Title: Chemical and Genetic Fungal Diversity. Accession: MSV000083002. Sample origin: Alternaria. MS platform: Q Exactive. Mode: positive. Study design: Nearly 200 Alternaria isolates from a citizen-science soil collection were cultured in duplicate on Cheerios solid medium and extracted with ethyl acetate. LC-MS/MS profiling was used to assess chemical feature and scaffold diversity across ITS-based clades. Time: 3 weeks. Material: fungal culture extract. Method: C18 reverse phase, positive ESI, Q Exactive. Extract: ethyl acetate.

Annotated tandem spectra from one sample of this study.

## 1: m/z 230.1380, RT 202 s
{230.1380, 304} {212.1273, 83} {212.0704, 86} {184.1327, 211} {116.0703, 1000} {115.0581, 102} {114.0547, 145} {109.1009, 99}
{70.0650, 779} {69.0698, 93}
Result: Level 3: related to the [M+H]+ ion of 3-hydroxynonanoyl proline, CCCCCCC(O)CC(=O)N1CCCC1C(=O)O, with -C3H6 (-42.0470 Da). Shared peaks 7, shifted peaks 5. So [M+H]+ of C11H19NO4. The scaffold is a hypothesis.
Peak assignments: 69.0698 C5H9+ (C6H11NO4 lost); 70.0650 C4H8N+ (C7H12O4 lost); 114.0547 C5H8NO2+ (C6H12O2 lost); 116.0703 C5H10NO2+ (C6H10O2 lost); 184.1327 C10H18NO2+ (CH2O2 lost); 212.1273 C11H18NO3+ (H2O lost); 230.1380 C11H20NO4+ (precursor)

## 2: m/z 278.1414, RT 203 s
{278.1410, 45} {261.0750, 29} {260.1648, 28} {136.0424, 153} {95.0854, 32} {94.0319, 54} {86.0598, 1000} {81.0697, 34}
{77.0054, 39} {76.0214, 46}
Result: Best formula C12H23NO4S as [M+H]+; not identified further.
Peak assignments: 76.0214 C2H6NS+; 86.0598 C4H8NO+ (C8H16O3S lost); 94.0319 C2H8NOS+ (C10H16O3 lost); 136.0424 C4H10NO2S+ (C8H14O2 lost); 278.1410 C12H24NO4S+ (precursor)

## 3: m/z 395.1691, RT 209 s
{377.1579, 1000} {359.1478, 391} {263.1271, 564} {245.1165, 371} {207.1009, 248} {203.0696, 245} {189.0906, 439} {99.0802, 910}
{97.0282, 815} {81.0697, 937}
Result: Likely formula C20H26O8 ([M+H]+, ion C20H27O8+).
Peak assignments: 81.0697 C6H9+; 97.0282 C5H5O2+; 99.0802 C6H11O+; 189.0906 C12H13O2+; 203.0696 C12H11O3+ (C8H16O5 lost); 207.1009 C12H15O3+ (C8H12O5 lost); 245.1165 C15H17O3+ (C5H10O5 lost); 263.1271 C15H19O4+ (C5H8O4 lost); 359.1478 C20H23O6+ (2 H2O lost); 377.1579 C20H25O7+ (H2O lost)

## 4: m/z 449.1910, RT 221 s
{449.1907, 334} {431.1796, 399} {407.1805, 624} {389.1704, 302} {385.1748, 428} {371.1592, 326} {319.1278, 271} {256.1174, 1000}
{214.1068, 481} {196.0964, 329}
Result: Likely formula C22H28N2O8 ([M+H]+, ion C22H29N2O8+).
Peak assignments: 196.0964 C10H14NO3+; 214.1068 C10H16NO4+; 256.1174 C12H18NO5+ (C10H11NO3 lost); 319.1278 C16H19N2O5+ (C6H10O3 lost); 371.1592 C20H23N2O5+ (C2H6O3 lost); 385.1748 C21H25N2O5+ (CH2O2 + H2O lost); 389.1704 C20H25N2O6+ (C2H4O2 lost); 407.1805 C20H27N2O7+ (C2H2O lost); 431.1796 C22H27N2O7+ (H2O lost); 449.1907 C22H29N2O8+ (precursor)

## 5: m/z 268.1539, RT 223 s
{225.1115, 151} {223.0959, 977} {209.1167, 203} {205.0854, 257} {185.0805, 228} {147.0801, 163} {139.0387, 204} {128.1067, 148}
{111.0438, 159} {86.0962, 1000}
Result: The ion is C14H22NO4+.
Peak assignments: 111.0438 C6H7O2+ (C8H15NO2 lost); 139.0387 C7H7O3+ (C7H15NO lost); 147.0801 C10H11O+ (C4H11NO3 lost); 185.0805 C9H13O4+ (C5H9N lost); 205.0854 C12H13O3+ (C2H9NO lost); 209.1167 C12H17O3+ (C2H5NO lost); 223.0959 C12H15O4+ (C2H7N lost); 225.1115 C12H17O4+ (C2H5N lost)

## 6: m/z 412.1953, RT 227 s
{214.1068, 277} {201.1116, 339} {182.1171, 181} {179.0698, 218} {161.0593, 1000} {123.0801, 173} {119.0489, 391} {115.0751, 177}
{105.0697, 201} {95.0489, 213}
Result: The ion is C20H30NO8+.
Peak assignments: 95.0489 C6H7O+; 105.0697 C8H9+; 115.0751 C6H11O2+; 119.0489 C8H7O+; 123.0801 C8H11O+; 161.0593 C10H9O2+; 179.0698 C10H11O3+; 182.1171 C10H16NO2+; 201.1116 C10H17O4+; 214.1068 C10H16NO4+ (C10H14O4 lost)

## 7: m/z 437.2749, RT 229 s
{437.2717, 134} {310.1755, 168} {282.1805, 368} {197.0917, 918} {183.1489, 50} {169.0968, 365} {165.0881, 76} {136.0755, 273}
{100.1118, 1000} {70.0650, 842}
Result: Likely formula C22H36N4O5 ([M+H]+, ion C22H37N4O5+).
Peak assignments: 70.0650 C4H8N+; 100.1118 C6H14N+; 136.0755 C8H10NO+; 169.0968 C8H13N2O2+; 183.1489 C10H19N2O+; 197.0917 C9H13N2O3+; 282.1805 C14H24N3O3+ (C8H13NO2 lost); 310.1755 C15H24N3O4+ (C7H13NO lost); 437.2717 C22H37N4O5+ (precursor)

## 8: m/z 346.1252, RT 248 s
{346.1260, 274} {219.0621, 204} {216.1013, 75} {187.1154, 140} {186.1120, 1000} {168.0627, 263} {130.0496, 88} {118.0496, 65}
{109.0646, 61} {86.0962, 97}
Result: Likely formula C16H21NO6 ([M+Na]+, ion C16H21NNaO6+).
Peak assignments: 86.0962 C5H12N+; 109.0646 C7H9O+; 118.0496 C4H8NO3+; 130.0496 C5H8NO3+; 168.0627 C6H11NNaO3+ (C10H10O3 lost); 186.1120 C9H16NO3+ (C7H5NaO3 lost); 216.1013 C13H14NO2+ (C3H7NaO4 lost); 219.0621 C10H12NaO4+ (C6H9NO2 lost); 346.1260 C16H21NNaO6+ (precursor)
